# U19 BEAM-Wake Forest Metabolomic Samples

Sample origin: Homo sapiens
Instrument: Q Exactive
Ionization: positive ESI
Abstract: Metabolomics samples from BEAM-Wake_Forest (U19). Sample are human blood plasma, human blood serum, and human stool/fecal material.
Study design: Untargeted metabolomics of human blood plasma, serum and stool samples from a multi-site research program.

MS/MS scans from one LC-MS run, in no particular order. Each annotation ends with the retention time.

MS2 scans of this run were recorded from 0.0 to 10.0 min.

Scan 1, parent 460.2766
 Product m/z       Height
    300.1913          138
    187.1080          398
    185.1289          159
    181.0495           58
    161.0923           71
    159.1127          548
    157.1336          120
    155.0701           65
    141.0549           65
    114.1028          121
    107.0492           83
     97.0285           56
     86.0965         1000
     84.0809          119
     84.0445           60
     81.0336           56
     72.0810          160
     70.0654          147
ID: Ion C20H38N5O7+, likely [M+H]+ of C20H37N5O7; structure open. Class: Carboxylic acids and derivatives. Estimated probability 0.92. Observed at 132 s.
Peak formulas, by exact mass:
70.0654: C4H8N+
72.0810: C4H10N+
81.0336: C5H5O+
84.0445: C4H6NO+
84.0809: C5H10N+
86.0965: C5H12N+
97.0285: C5H5O2+
107.0492: C7H7O+
114.1028: C5H12N3+
141.0549: C7H9O3+
155.0701: C8H11O3+
157.1336: C8H17N2O+
159.1127: C7H15N2O2+
161.0923: C6H13N2O3+
181.0495: C9H9O4+
185.1289: C9H17N2O2+
187.1080: C8H15N2O3+
300.1913: C14H26N3O4+
Possible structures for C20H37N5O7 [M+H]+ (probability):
CCC(C)C(NC(=O)C(NC(=O)C(N)CO)C(C)C)C(=O)NC(C)C(=O)NC(C)C(=O)O (in silico), p=11%
other, p=89%

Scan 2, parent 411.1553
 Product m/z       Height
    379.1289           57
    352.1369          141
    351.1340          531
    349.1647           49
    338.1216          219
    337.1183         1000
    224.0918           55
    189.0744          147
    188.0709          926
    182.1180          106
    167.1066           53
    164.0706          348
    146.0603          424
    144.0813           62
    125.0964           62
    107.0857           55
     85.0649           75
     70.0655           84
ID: Composition C22H23N2O6+; not identified further. Estimated probability 0.99. Observed at 236 s.
Peak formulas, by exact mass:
70.0655: C4H8N+
85.0649: C5H9O+
107.0857: C8H11+
125.0964: C8H13O+
144.0813: C10H10N+
146.0603: C9H8NO+
164.0706: C9H10NO2+
167.1066: C10H15O2+
182.1180: C10H16NO2+
188.0709: C11H10NO2+
224.0918: C11H14NO4+
337.1183: C19H17N2O4+ (C3H6O2 lost)
351.1340: C20H19N2O4+ (C2H4O2 lost)
379.1289: C21H19N2O5+ (CH4O lost)

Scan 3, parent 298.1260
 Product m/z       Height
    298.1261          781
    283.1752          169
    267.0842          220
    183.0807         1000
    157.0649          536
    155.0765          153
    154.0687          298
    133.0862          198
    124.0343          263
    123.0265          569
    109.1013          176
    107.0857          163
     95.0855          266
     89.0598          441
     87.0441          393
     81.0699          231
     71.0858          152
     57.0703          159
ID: [M+H]+ of C18H19NOS: Duloxetine, CNCCC(Oc1cccc2ccccc12)c1cccs1, or an isomer much like it. Class: Naphthalenes. Estimated probability 0.91. Observed at 229 s.
Peak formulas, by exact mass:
57.0703: C4H9+
71.0858: C5H11+
81.0699: C6H9+
95.0855: C7H11+
107.0857: C8H11+
109.1013: C8H13+
123.0265: C7H7S+
124.0343: C7H8S+•
154.0687: C8H12NS+
157.0649: C11H9O+
183.0807: C13H11O+
267.0842: C17H15OS+ (CH5N lost)
298.1261: C18H20NOS+ (precursor)
Possible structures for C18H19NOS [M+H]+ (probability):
Duloxetine, CNCCC(Oc1cccc2ccccc12)c1cccs1, p=26%
N-methyl-3-naphthalen-1-yloxy-3-thiophen-3-ylpropan-1-amine, CNCCC(Oc1cccc2ccccc12)c1ccsc1, p=5%
other, p=69%

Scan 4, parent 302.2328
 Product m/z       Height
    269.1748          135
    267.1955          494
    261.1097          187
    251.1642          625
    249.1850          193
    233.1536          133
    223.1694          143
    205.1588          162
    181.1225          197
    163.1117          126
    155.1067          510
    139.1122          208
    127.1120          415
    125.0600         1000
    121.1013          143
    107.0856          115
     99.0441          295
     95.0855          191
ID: Ion C16H32NO4+, likely [M+NH4]+ of C16H28O4; structure open. Estimated probability 0.98. Observed at 225 s.
Peak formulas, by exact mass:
95.0855: C7H11+
99.0441: C5H7O2+
107.0856: C8H11+
121.1013: C9H13+
125.0600: C7H9O2+
127.1120: C8H15O+
139.1122: C9H15O+
155.1067: C9H15O2+
163.1117: C11H15O+
205.1588: C14H21O+ (C2H11NO3 lost)
223.1694: C14H23O2+ (C2H9NO2 lost)
249.1850: C16H25O2+ (2 H2O + NH3 lost)
267.1955: C16H27O3+ (H2O + NH3 lost)

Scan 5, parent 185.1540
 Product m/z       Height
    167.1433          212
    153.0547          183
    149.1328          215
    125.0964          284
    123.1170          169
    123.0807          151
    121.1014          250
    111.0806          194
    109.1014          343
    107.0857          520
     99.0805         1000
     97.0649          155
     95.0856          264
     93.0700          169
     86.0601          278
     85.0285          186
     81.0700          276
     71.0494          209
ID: Ion C11H21O2+, likely [M+H]+ of C11H20O2; structure open. Estimated probability 0.93. Observed at 183 s.
Peak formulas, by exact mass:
71.0494: C4H7O+
81.0700: C6H9+
85.0285: C4H5O2+
93.0700: C7H9+ (C4H12O2 lost)
95.0856: C7H11+ (C4H10O2 lost)
97.0649: C6H9O+ (C5H12O lost)
99.0805: C6H11O+ (C5H10O lost)
107.0857: C8H11+ (C3H10O2 lost)
109.1014: C8H13+ (C3H8O2 lost)
111.0806: C7H11O+ (C4H10O lost)
121.1014: C9H13+ (C2H8O2 lost)
123.0807: C8H11O+ (C3H10O lost)
123.1170: C9H15+ (C2H6O2 lost)
125.0964: C8H13O+ (C3H8O lost)
149.1328: C11H17+ (2 H2O lost)
167.1433: C11H19O+ (H2O lost)

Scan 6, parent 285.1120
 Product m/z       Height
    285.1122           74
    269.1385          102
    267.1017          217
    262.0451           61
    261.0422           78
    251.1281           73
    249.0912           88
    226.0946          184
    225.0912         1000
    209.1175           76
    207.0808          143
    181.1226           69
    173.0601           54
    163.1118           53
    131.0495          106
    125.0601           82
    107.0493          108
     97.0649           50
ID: Ion C17H17O4+, likely [M+H]+ of C17H16O4; structure open. Estimated probability 0.87. Observed at 184 s.
Peak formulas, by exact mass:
97.0649: C6H9O+
107.0493: C7H7O+
125.0601: C7H9O2+
131.0495: C9H7O+
173.0601: C11H9O2+
207.0808: C15H11O+ (C2H6O3 lost)
225.0912: C15H13O2+ (C2H4O2 lost)
249.0912: C17H13O2+ (2 H2O lost)
267.1017: C17H15O3+ (H2O lost)
285.1122: C17H17O4+ (precursor)

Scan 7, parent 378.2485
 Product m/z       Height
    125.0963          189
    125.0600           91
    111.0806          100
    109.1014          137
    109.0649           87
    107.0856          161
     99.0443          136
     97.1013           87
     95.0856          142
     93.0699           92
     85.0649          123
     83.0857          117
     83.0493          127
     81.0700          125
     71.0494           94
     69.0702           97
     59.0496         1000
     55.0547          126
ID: Ion C18H36NO7+, likely [M+NH4]+ of C18H32O7; structure open. Estimated probability 0.96. Observed at 208 s.
Peak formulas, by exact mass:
55.0547: C4H7+
59.0496: C3H7O+
69.0702: C5H9+
71.0494: C4H7O+
81.0700: C6H9+
83.0493: C5H7O+
83.0857: C6H11+
85.0649: C5H9O+
93.0699: C7H9+
95.0856: C7H11+
97.1013: C7H13+
99.0443: C5H7O2+
107.0856: C8H11+
109.0649: C7H9O+
109.1014: C8H13+
111.0806: C7H11O+
125.0600: C7H9O2+
125.0963: C8H13O+

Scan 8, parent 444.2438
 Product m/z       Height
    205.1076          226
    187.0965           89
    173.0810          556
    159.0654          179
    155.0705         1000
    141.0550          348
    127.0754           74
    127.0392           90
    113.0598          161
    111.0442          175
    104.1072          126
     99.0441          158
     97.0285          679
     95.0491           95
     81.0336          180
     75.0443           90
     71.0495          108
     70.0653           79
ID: Ion C18H38NO11+, likely [M+NH4]+ of C18H34O11; structure open. Class: Organooxygen compounds. Estimated probability 0.93. Observed at 117 s.
Peak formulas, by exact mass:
71.0495: C4H7O+
75.0443: C3H7O2+
81.0336: C5H5O+
95.0491: C6H7O+
97.0285: C5H5O2+
99.0441: C5H7O2+
111.0442: C6H7O2+
113.0598: C6H9O2+
127.0392: C6H7O3+
127.0754: C7H11O2+
141.0550: C7H9O3+
155.0705: C8H11O3+
159.0654: C7H11O4+
173.0810: C8H13O4+
187.0965: C9H15O4+
205.1076: C9H17O5+
Possible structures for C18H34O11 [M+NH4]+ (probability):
COCC1OC(OC2C(COC)OC(O)C(OC)C2OC)C(OC)C(OC)C1O, p=27%
COCC1OC(OC2C(CO)OC(O)C(OC)C2OC)C(OC)C(OC)C1OC, p=6%
other, p=67%

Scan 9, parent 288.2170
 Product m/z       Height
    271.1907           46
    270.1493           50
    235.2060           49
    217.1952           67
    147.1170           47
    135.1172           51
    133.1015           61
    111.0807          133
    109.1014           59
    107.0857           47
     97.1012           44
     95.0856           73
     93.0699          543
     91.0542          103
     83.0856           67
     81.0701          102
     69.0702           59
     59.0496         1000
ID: Composition C15H30NO4+; not identified further. Estimated probability 1.00. Observed at 252 s.
Peak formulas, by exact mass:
59.0496: C3H7O+
69.0702: C5H9+
81.0701: C6H9+
83.0856: C6H11+
91.0542: C7H7+
93.0699: C7H9+
95.0856: C7H11+
97.1012: C7H13+
107.0857: C8H11+
109.1014: C8H13+
111.0807: C7H11O+
133.1015: C10H13+
135.1172: C10H15+
147.1170: C11H15+
271.1907: C15H27O4+ (NH3 lost)

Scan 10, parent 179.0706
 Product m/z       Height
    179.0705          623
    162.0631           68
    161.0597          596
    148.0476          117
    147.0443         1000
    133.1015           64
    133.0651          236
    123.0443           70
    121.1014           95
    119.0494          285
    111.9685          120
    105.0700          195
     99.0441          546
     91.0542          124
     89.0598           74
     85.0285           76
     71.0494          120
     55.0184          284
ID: Formula C10H10O3, ion [M+H]+. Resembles Coniferyl aldehyde (COc1cc(C=CC=O)ccc1O) but not peak for peak; possibly an isomer. (Benzenoids / Phenols). Observed at 181 s.
Peak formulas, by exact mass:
55.0184: C3H3O+
85.0285: C4H5O2+ (C6H6O lost)
91.0542: C7H7+ (C3H4O3 lost)
105.0700: C8H9+ (C2H2O3 lost)
119.0494: C8H7O+ (C2H4O2 lost)
123.0443: C7H7O2+ (C3H4O lost)
133.0651: C9H9O+ (CH2O2 lost)
147.0443: C9H7O2+ (CH4O lost)
161.0597: C10H9O2+ (H2O lost)
179.0705: C10H11O3+ (precursor)

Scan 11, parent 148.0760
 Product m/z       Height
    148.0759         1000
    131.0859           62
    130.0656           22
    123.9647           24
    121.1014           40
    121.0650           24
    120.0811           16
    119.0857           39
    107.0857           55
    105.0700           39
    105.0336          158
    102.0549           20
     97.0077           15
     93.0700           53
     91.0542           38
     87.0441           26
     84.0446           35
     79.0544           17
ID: Composition C9H10NO+; not identified further. Estimated probability 0.95. Observed at 162 s.
Peak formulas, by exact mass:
79.0544: C6H7+ (C3H3NO lost)
84.0446: C4H6NO+ (C5H4 lost)
91.0542: C7H7+ (C2H3NO lost)
93.0700: C7H9+ (C2HNO lost)
105.0336: C7H5O+ (C2H5N lost)
105.0700: C8H9+ (HNCO lost)
120.0811: C8H10N+ (CO lost)
121.0650: C8H9O+ (HCN lost)
130.0656: C9H8N+ (H2O lost)
148.0759: C9H10NO+ (precursor)

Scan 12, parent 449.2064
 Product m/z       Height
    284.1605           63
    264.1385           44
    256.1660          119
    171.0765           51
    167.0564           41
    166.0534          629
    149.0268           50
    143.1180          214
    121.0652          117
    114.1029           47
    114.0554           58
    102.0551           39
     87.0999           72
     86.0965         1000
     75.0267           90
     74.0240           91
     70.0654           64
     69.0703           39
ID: Ion C18H33N4O7S+, likely [M+H]+ of C18H32N4O7S; structure open. Class: Polypeptides. Estimated probability 0.94. Observed at 118 s.
Peak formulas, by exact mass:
70.0654: C4H8N+
74.0240: C2H4NO2+
75.0267: C3H7S+
86.0965: C5H12N+
114.0554: C5H8NO2+
114.1029: C5H12N3+
121.0652: C8H9O+
143.1180: C7H15N2O+
149.0268: C5H9O3S+
166.0534: C5H12NO3S+
171.0765: C7H11N2O3+
256.1660: C12H22N3O3+
264.1385: C10H22N3O3S+
284.1605: C13H22N3O4+
Possible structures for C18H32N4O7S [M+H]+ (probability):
CC(=O)NC(C)C(=O)NCC(=O)NC(CC(C)C)C(=O)NC(CCS(C)=O)C(=O)O (in silico), p=6%
CCC(C)C(NC(=O)CNC(=O)C(C)NC(C)=O)C(=O)NC(CCS(C)=O)C(=O)O (in silico), p=4%
other, p=90%

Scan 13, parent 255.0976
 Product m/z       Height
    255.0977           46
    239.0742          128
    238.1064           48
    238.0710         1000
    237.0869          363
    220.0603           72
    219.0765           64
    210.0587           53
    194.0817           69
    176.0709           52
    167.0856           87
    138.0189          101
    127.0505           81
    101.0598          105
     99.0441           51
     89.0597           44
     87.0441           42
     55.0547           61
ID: Composition C11H15N2O5+; not identified further. Estimated probability 1.00. Observed at 138 s.
Peak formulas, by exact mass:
55.0547: C4H7+
87.0441: C4H7O2+
89.0597: C4H9O2+
99.0441: C5H7O2+
101.0598: C5H9O2+
127.0505: C5H7N2O2+
138.0189: C6H4NO3+
176.0709: C10H10NO2+ (CH5NO3 lost)
194.0817: C10H12NO3+ (CH3NO2 lost)
219.0765: C11H11N2O3+ (2 H2O lost)
220.0603: C11H10NO4+ (H2O + NH3 lost)
237.0869: C11H13N2O4+ (H2O lost)
238.0710: C11H12NO5+ (NH3 lost)
255.0977: C11H15N2O5+ (precursor)

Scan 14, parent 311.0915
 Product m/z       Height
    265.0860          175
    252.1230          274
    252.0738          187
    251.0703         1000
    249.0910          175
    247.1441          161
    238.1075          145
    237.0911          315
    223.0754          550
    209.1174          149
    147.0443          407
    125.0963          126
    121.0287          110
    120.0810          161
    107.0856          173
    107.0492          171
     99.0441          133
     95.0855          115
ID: Ion C18H15O5+; neutral C18H14O5, RDBE 12; structure open. Observed at 187 s.
Peak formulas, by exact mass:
99.0441: C5H7O2+
107.0492: C7H7O+
121.0287: C7H5O2+
147.0443: C9H7O2+
223.0754: C15H11O2+ (C3H4O3 lost)
237.0911: C16H13O2+ (C2H2O3 lost)
249.0910: C17H13O2+ (CH2O3 lost)
251.0703: C16H11O3+ (C2H4O2 lost)
265.0860: C17H13O3+ (CH2O2 lost)

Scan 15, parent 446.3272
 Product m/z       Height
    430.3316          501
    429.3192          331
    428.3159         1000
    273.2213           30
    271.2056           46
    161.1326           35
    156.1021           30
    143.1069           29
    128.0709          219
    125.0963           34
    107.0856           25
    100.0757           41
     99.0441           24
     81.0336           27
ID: Composition C27H44NO4+; not identified further. Class: Steroids and steroid derivatives. Estimated probability 0.99. Observed at 214 s.
Peak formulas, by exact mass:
100.0757: C5H10NO+
128.0709: C6H10NO2+
271.2056: C19H27O+
428.3159: C27H42NO3+ (H2O lost)

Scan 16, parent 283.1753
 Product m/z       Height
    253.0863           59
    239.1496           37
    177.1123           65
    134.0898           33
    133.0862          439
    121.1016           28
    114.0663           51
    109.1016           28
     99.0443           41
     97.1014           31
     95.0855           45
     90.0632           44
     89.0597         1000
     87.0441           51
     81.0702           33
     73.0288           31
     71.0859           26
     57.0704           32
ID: Composition C12H27O7+; not identified further. Class: Organooxygen compounds. Estimated probability 1.00. Observed at 118 s.
Peak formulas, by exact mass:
87.0441: C4H7O2+
89.0597: C4H9O2+
95.0855: C7H11+
99.0443: C5H7O2+
133.0862: C6H13O3+
177.1123: C8H17O4+

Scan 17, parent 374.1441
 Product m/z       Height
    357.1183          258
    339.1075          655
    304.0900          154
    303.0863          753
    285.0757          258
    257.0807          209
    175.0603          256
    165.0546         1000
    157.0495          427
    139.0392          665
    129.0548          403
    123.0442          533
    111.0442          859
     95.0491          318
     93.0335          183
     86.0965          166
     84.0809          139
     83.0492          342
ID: Composition C16H24NO9+; not identified further. Class: Organooxygen compounds. Estimated probability 1.00. Observed at 127 s.
Peak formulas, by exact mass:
83.0492: C5H7O+
93.0335: C6H5O+
95.0491: C6H7O+
111.0442: C6H7O2+
123.0442: C7H7O2+
129.0548: C6H9O3+
139.0392: C7H7O3+
157.0495: C7H9O4+
165.0546: C9H9O3+
175.0603: C7H11O5+
257.0807: C15H13O4+
285.0757: C16H13O5+ (H11NO4 lost)
303.0863: C16H15O6+ (H9NO3 lost)
339.1075: C16H19O8+ (H2O + NH3 lost)
357.1183: C16H21O9+ (NH3 lost)

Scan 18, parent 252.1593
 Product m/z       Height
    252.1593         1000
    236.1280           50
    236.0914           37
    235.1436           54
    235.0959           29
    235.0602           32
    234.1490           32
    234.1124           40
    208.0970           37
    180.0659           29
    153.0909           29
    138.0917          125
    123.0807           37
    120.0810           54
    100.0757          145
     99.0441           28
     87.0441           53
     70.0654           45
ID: Composition C14H22NO3+; not identified further. Estimated probability 0.98. Observed at 140 s.
Peak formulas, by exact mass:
70.0654: C4H8N+
87.0441: C4H7O2+
99.0441: C5H7O2+
100.0757: C5H10NO+
120.0810: C8H10N+
123.0807: C8H11O+
138.0917: C8H12NO+
153.0909: C9H13O2+ (C5H9NO lost)
180.0659: C9H10NO3+ (C5H12 lost)
208.0970: C11H14NO3+ (C3H8 lost)
234.1490: C14H20NO2+ (H2O lost)
236.1280: C13H18NO3+ (CH4 lost)
252.1593: C14H22NO3+ (precursor)

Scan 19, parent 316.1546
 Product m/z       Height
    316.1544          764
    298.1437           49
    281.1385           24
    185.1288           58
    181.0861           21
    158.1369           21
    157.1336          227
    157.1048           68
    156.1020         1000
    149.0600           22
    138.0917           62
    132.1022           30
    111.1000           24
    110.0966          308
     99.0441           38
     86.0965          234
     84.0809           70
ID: Best ion formula, uncertain: C18H22NO4+. Another ion of the same compound would help confirm this. Estimated probability 0.56. Observed at 155 s.
Peak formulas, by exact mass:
84.0809: C5H10N+
86.0965: C5H12N+
110.0966: C7H12N+
138.0917: C8H12NO+
156.1020: C8H14NO2+
298.1437: C18H20NO3+ (H2O lost)
316.1544: C18H22NO4+ (precursor)

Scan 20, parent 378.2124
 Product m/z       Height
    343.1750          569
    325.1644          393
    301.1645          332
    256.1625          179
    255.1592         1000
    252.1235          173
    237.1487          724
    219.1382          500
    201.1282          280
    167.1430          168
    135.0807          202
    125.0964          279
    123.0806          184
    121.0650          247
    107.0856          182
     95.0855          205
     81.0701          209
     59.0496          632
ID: Ion C17H32NO8+, likely [M+NH4]+ of C17H28O8; structure open. Estimated probability 0.94. Observed at 212 s.
Peak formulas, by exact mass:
59.0496: C3H7O+
81.0701: C6H9+
95.0855: C7H11+
107.0856: C8H11+
121.0650: C8H9O+
123.0806: C8H11O+
125.0964: C8H13O+
135.0807: C9H11O+
167.1430: C11H19O+
201.1282: C14H17O+
219.1382: C14H19O2+
237.1487: C14H21O3+
255.1592: C14H23O4+
301.1645: C15H25O6+ (C2H7NO2 lost)
325.1644: C17H25O6+ (2 H2O + NH3 lost)
343.1750: C17H27O7+ (H2O + NH3 lost)

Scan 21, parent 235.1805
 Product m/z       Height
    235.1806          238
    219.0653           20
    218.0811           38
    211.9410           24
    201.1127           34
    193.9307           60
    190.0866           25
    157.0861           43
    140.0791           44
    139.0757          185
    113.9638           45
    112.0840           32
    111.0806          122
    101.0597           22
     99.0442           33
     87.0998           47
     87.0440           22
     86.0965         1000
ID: Ion C14H23N2O+, likely [M+H]+ of C14H22N2O; structure open. Estimated probability 0.90. Observed at 139 s.
Peak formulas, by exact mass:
86.0965: C5H12N+
111.0806: C7H11O+
235.1806: C14H23N2O+ (precursor)

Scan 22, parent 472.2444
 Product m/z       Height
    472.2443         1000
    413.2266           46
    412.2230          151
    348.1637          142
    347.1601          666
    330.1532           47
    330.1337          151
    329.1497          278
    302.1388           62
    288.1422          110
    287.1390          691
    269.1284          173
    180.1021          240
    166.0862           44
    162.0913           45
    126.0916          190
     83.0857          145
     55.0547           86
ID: Ion C25H34N3O6+, likely [M+H]+ of C25H33N3O6; structure open. Class: Tetrapyrroles and derivatives. Estimated probability 0.92. Observed at 216 s.
Peak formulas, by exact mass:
55.0547: C4H7+
83.0857: C6H11+
126.0916: C7H12NO+
162.0913: C10H12NO+
166.0862: C9H12NO2+
180.1021: C10H14NO2+
269.1284: C16H17N2O2+
287.1390: C16H19N2O3+
302.1388: C17H20NO4+
329.1497: C18H21N2O4+
330.1337: C18H20NO5+
347.1601: C18H23N2O5+
412.2230: C23H30N3O4+ (C2H4O2 lost)
472.2443: C25H34N3O6+ (precursor)

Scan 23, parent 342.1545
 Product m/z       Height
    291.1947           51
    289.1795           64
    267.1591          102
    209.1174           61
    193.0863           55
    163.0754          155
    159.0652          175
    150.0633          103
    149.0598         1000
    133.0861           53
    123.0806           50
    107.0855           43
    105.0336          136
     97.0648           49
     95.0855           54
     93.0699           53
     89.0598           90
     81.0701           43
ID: Ion C16H24NO7+, likely [M+NH4]+ of C16H20O7; structure open. Class: Benzene and substituted derivatives. Estimated probability 0.98. Observed at 239 s.
Peak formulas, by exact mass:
81.0701: C6H9+
89.0598: C4H9O2+
93.0699: C7H9+
95.0855: C7H11+
97.0648: C6H9O+
105.0336: C7H5O+
107.0855: C8H11+
123.0806: C8H11O+
133.0861: C6H13O3+
149.0598: C9H9O2+
159.0652: C7H11O4+
163.0754: C10H11O2+
193.0863: C11H13O3+
209.1174: C12H17O3+
267.1591: C15H23O4+ (CHNO3 lost)

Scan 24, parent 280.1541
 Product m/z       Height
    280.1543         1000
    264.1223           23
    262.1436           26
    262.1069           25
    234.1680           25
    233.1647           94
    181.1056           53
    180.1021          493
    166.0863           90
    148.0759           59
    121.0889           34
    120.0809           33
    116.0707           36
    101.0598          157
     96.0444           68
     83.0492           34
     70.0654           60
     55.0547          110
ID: Best ion formula, uncertain: C15H22NO4+. Estimated probability 0.74. Observed at 136 s.
Peak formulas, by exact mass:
55.0547: C4H7+
70.0654: C4H8N+
83.0492: C5H7O+
96.0444: C5H6NO+
101.0598: C5H9O2+
116.0707: C5H10NO2+
120.0809: C8H10N+
148.0759: C9H10NO+
166.0863: C9H12NO2+
180.1021: C10H14NO2+
262.1436: C15H20NO3+ (H2O lost)
280.1543: C15H22NO4+ (precursor)

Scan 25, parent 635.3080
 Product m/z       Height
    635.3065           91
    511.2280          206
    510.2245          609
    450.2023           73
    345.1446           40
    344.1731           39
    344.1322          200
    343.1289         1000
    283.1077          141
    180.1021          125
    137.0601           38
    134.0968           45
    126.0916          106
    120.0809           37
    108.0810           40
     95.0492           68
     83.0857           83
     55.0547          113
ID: Ion C34H43N4O8+, likely [M+H]+ of C34H42N4O8; structure open. Class: Tetrapyrroles and derivatives. Estimated probability 0.95. Observed at 201 s.
Peak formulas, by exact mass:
55.0547: C4H7+
83.0857: C6H11+
95.0492: C6H7O+
108.0810: C7H10N+
126.0916: C7H12NO+
134.0968: C9H12N+
180.1021: C10H14NO2+
283.1077: C16H15N2O3+
343.1289: C18H19N2O5+
345.1446: C18H21N2O5+
450.2023: C25H28N3O5+
510.2245: C27H32N3O7+
635.3065: C34H43N4O8+ (precursor)
